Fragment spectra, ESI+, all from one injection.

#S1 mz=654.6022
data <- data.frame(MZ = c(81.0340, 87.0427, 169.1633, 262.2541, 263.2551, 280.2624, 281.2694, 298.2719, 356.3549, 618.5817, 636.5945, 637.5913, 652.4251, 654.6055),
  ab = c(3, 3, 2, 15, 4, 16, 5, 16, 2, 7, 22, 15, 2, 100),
  label = c("C5H5O+", "C4H7O2+", NA, NA, NA, "C18H34NO+", NA, "C18H36NO2+", NA, "C40H76NO3+", "C40H78NO4+", NA, NA, "precursor"))
Result: C40H80NO5+; most likely C40H79NO5 as [M+H]+. No structure assigned. Class: Sphingolipids. Estimated probability 0.94. Retention 740 s.

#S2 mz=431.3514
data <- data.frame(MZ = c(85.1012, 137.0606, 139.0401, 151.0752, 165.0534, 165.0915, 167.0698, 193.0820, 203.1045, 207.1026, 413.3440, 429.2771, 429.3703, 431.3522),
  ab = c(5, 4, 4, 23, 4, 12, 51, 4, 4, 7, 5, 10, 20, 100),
  label = c("C6H13+", NA, NA, "C9H11O2+", "C9H9O3+", "C10H13O2+", "C9H11O3+", NA, "C13H15O2+", NA, NA, NA, NA, "precursor"))
Result: Ion formula C28H47O3+; adduct and structure open. Estimated probability 0.94. Retention 773 s.

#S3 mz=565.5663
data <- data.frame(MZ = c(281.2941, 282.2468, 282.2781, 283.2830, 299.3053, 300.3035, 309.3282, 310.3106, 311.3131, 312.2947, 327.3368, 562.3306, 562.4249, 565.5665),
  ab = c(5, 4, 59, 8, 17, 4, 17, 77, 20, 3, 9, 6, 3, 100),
  label = c("C18H37N2+", NA, "C18H36NO+", NA, "C18H39N2O+", NA, NA, "C20H40NO+", NA, NA, "C20H43N2O+", NA, NA, "precursor"))
Result: C36H73N2O2+; most likely C36H72N2O2 as [M+H]+. No structure assigned. Estimated probability 0.96. Retention 799 s.
Structure candidates for C36H72N2O2 [M+H]+, most likely first: N-[2-(hexadecanoylamino)ethyl]octadecanamide, CCCCCCCCCCCCCCCCCC(=O)NCCNC(=O)CCCCCCCCCCCCCCC, p=0.51; something else, p=0.49

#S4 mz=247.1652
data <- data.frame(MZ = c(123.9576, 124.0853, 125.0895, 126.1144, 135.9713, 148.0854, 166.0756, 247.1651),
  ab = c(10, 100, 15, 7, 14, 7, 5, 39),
  label = c(NA, "C6H10N3+", NA, NA, NA, "C8H10N3+", NA, "precursor"))
Result: Ion formula C12H19N6+; adduct and structure open. Estimated probability 0.92. Retention 810 s.

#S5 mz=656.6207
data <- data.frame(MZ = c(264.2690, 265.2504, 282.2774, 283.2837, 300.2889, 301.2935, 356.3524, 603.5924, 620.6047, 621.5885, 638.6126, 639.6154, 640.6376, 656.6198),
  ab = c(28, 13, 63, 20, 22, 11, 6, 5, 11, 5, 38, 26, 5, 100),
  label = c("C18H34N+", "C18H33O+", "C18H36NO+", NA, "C18H38NO2+", NA, "C22H46NO2+", NA, NA, NA, NA, NA, NA, "precursor"))
Result: C40H82NO5+; most likely C40H81NO5 as [M+H]+. No structure assigned. Class: Sphingolipids. Estimated probability 0.93. Retention 821 s.

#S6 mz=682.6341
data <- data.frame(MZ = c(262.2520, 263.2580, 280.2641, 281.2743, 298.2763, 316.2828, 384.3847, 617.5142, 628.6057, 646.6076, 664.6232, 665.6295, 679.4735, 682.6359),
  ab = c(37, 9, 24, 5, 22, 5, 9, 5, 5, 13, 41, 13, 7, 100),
  label = c("C18H32N+", NA, "C18H34NO+", NA, NA, "C18H38NO3+", "C24H50NO2+", NA, NA, "C42H80NO3+", "C42H82NO4+", NA, NA, "precursor"))
Result: C42H84NO5+; most likely C42H83NO5 as [M+H]+. No structure assigned. Class: Sphingolipids. Estimated probability 0.93. Retention 874 s.

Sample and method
Instrument: maXis
Run type: blank
Dataset: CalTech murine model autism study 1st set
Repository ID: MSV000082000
